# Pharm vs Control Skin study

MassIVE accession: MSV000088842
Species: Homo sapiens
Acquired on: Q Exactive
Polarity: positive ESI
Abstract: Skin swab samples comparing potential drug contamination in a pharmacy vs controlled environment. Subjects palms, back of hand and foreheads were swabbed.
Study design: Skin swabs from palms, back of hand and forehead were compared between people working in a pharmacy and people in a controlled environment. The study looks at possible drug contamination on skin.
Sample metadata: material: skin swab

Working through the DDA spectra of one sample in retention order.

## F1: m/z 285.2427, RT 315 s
95.0856, 100 C7H11+ loss of C10H22O3
211.2058, 98
81.0701, 77 C6H9+
109.1013, 55 C8H13+ loss of C9H20O3
203.1796, 54
69.0702, 39 C5H9+
123.1169, 34 C9H15+ loss of C8H18O3
97.1013, 34 C7H13+ loss of C10H20O3
221.1902, 34
67.0546, 32 C5H7+
83.0857, 27 C6H11+
239.2010, 27
133.1013, 23 C10H13+ loss of C7H20O3
137.1327, 21 C10H17+ loss of C7H16O3
121.1013, 20 C9H13+ loss of C8H20O3
147.1169, 19 C11H15+ loss of C6H18O3
111.1169, 18 C8H15+ loss of C9H18O3
71.0495, 18 C4H7O+
119.0858, 14 C9H11+ loss of C8H22O3
55.0548, 14 C4H7+
137.0960, 12
57.0704, 12 C4H9+
101.0598, 12
193.1948, 12
107.0856, 12 C8H11+ loss of C9H22O3
161.1330, 10
71.0859, 9 C5H11+
105.0699, 9 C8H9+ loss of C9H24O3
-> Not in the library, but it fragments like FA 18:2;O offset by -12.0000 = -C. Ion C17H33O3+, neutral C17H32O3. The scaffold is a hypothesis.

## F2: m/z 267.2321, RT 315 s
81.0701, 100 C6H9+ loss of C11H22O2
95.0857, 94 C7H11+ loss of C10H20O2
203.1797, 93 C15H23+ loss of C2H8O2
69.0703, 58 C5H9+ loss of C12H22O2
133.1013, 57 C10H13+ loss of C7H18O2
109.1013, 54 C8H13+ loss of C9H18O2
67.0546, 52 C5H7+
121.1013, 50 C9H13+ loss of C8H18O2
119.0858, 46 C9H11+ loss of C8H20O2
83.0857, 46 C6H11+ loss of C11H20O2
221.1905, 45 C15H25O+ loss of C2H6O
147.1173, 40
107.0857, 40 C8H11+ loss of C9H20O2
98.9842, 36
123.1169, 35 C9H15+ loss of C8H16O2
93.0699, 32 C7H9+ loss of C10H22O2
97.1013, 32 C7H13+ loss of C10H18O2
161.1329, 25
135.1168, 25 C10H15+ loss of C7H16O2
57.0705, 25 C4H9+
55.0549, 25 C4H7+
111.0805, 24 C7H11O+ loss of C10H20O
109.0648, 24 C7H9O+ loss of C10H22O
99.0806, 21 C6H11O+ loss of C11H20O
105.0701, 21 C8H9+ loss of C9H22O2
123.0807, 20
209.1180, 20
71.0859, 18 C5H11+ loss of C12H20O2
-> Ion formula C17H31O2+; adduct and structure open.

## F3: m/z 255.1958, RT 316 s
57.0704, 100 C4H9+ loss of C11H18O3
69.0703, 92 C5H9+ loss of C10H18O3
83.0857, 90 C6H11+ loss of C9H16O3
81.0700, 88 C6H9+ loss of C9H18O3
135.1170, 86 C10H15+ loss of C5H12O3
97.0651, 78 C6H9O+ loss of C9H18O2
97.1012, 77 C7H13+ loss of C8H14O3
219.2111, 75
149.1328, 72 C11H17+ loss of C4H10O3
71.0859, 64 C5H11+ loss of C10H16O3
95.0857, 64 C7H11+ loss of C8H16O3
121.1014, 59 C9H13+ loss of C6H14O3
85.1011, 49 C6H13+ loss of C9H14O3
109.1014, 48 C8H13+ loss of C7H14O3
107.0856, 47 C8H11+ loss of C7H16O3
93.0700, 43 C7H9+ loss of C8H18O3
55.0548, 41 C4H7+
163.1485, 40 C12H19+ loss of C3H8O3
125.0965, 38 C8H13O+ loss of C7H14O2
67.0546, 38 C5H7+ loss of C10H20O3
237.2215, 31
139.1120, 28 C9H15O+ loss of C6H12O2
123.1168, 27 C9H15+ loss of C6H12O3
111.0806, 26 C7H11O+ loss of C8H16O2
125.0599, 20 C7H9O2+ loss of C8H18O
167.1433, 20 C11H19O+ loss of C4H8O2
111.1171, 17 C8H15+ loss of C7H12O3
177.1637, 17 C13H21+ loss of C2H6O3
-> Ion formula C15H27O3+; adduct and structure open.

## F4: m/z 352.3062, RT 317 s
89.0598, 100
335.2795, 39 C18H39O5+ loss of NH3
133.0860, 38
195.1228, 32 C8H19O5+ loss of C10H23N
85.1014, 26 C6H13+
71.0859, 23 C5H11+
57.0704, 22 C4H9+
177.1126, 9
107.0703, 7 C4H11O3+
151.0969, 5 C6H15O4+
229.2181, 5
-> Ion C18H42NO5+, likely [M+NH4]+ of C18H38O5; structure open. Likely class: Organooxygen compounds.
Possible structures for C18H38O5 [M+NH4]+ (probability): 37% 2-[2-[2-(2-decoxyethoxy)ethoxy]ethoxy]ethanol, CCCCCCCCCCOCCOCCOCCOCCO | 5% 2-[2-[2-[2-(8-methylnonoxy)ethoxy]ethoxy]ethoxy]ethanol, CC(C)CCCCCCCOCCOCCOCCOCCO | 58% other

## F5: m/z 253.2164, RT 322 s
71.0859, 100 C5H11+ loss of C11H18O2
69.0702, 71 C5H9+ loss of C11H20O2
81.0701, 62 C6H9+ loss of C10H20O2
95.0857, 62 C7H11+ loss of C9H18O2
99.0807, 59 C6H11O+ loss of C10H18O
57.0704, 53 C4H9+ loss of C12H20O2
83.0857, 48 C6H11+ loss of C10H18O2
97.1013, 39 C7H13+ loss of C9H16O2
109.1013, 39 C8H13+ loss of C8H16O2
85.0649, 35 C5H9O+ loss of C11H20O
121.1011, 32 C9H13+ loss of C7H16O2
123.1167, 31 C9H15+ loss of C7H14O2
67.0547, 30 C5H7+ loss of C11H22O2
93.0701, 26 C7H9+ loss of C9H20O2
133.1015, 24 C10H13+ loss of C6H16O2
55.0547, 22 C4H7+ loss of C12H22O2
161.1332, 18
119.0860, 17 C9H11+ loss of C7H18O2
137.1333, 15 C10H17+ loss of C6H12O2
147.1173, 15
135.1172, 14 C10H15+ loss of C6H14O2
107.0860, 14 C8H11+ loss of C8H18O2
79.0546, 13 C6H7+ loss of C10H22O2
217.1963, 13 C16H25+ loss of 2 H2O
151.1486, 11 C11H19+ loss of C5H10O2
105.0341, 11
97.0651, 10 C6H9O+ loss of C10H20O
111.1173, 10 C8H15+ loss of C8H14O2
-> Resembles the [M+H]+ spectrum of FA 18:1 (m/z 283.2632); the precursor differs by -C2H6. So [M+H]+ of C16H28O2. Treat the relationship as a lead only.

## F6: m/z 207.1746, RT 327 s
107.0856, 100 C8H11+ loss of C6H12O
149.0963, 38 C10H13O+ loss of C4H10
57.0704, 37 C4H9+ loss of C10H14O
85.0649, 33 C5H9O+ loss of C9H14
207.1747, 20 C14H23O+ (precursor)
105.0701, 20 C8H9+ loss of C6H14O
189.1286, 16
95.0856, 14 C7H11+ loss of C7H12O
133.1010, 10 C10H13+ loss of C4H10O
189.1650, 10 C14H21+ loss of H2O
161.0959, 9
95.0493, 8 C6H7O+ loss of C8H16
81.0698, 8 C6H9+ loss of C8H14O
109.0651, 8 C7H9O+ loss of C7H14
91.8931, 8
158.8217, 7
-> Ion formula C14H23O+; adduct and structure open.

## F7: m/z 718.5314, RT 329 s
89.0599, 100 C4H9O2+
133.0861, 45 C6H13O3+
71.0859, 21 C5H11+
57.0705, 21 C4H9+
85.1014, 18 C6H13+
87.0441, 14 C4H7O2+
177.1122, 9 C8H17O4+
91.8933, 8
73.0650, 7 C4H9O+
136.0878, 7
395.0836, 7
180.1013, 6 C10H14NO2+
312.3119, 6
-> Ion C35H76NO13+, likely [M+NH4]+ of C35H72O13; structure open. Likely class: Organooxygen compounds.
Possible structures for C35H72O13 [M+NH4]+ (probability): 48% CCCCCCCCCCCOCCOCCOCCOCCOCCOCCOCCOCCOCCOCCOCCOCCO | 52% other

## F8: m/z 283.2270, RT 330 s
151.1119, 100 C10H15O+ loss of C7H16O2
237.2214, 36 C16H29O+ loss of CH2O2
169.1589, 12 C11H21O+ loss of C6H10O2
71.0858, 12 C5H11+
95.0855, 11 C7H11+ loss of C10H20O3
81.0700, 11 C6H9+
265.2156, 11 C17H29O2+ loss of H2O
141.1274, 8 C9H17O+ loss of C8H14O2
57.0704, 8 C4H9+
109.1014, 6 C8H13+ loss of C9H18O3
67.0546, 6 C5H7+
69.0703, 5 C5H9+
121.1014, 5 C9H13+ loss of C8H18O3
125.0956, 4 C8H13O+ loss of C9H18O2
99.0442, 4 C5H7O2+ loss of C12H24O
-> Ion formula probably C17H31O3+.

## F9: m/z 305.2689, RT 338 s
89.0598, 100
57.0704, 43 C4H9+
151.0966, 34 C6H15O4+ loss of C11H22
71.0859, 26 C5H11+
133.0863, 16
85.1013, 14 C6H13+
91.8912, 6
-> Ion formula C17H37O4+; adduct and structure open.

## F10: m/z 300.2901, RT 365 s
62.0605, 100 C2H8NO+
300.2903, 13 C18H38NO2+ (precursor)
283.2631, 12 C18H35O2+ loss of NH3
57.0707, 10 C4H9+
91.8911, 8
196.1685, 5
-> N-acylethanolamine; NAE 16:0; C18H37NO2; [M+H]+. Branching and the place of the chain on the backbone are not determined.
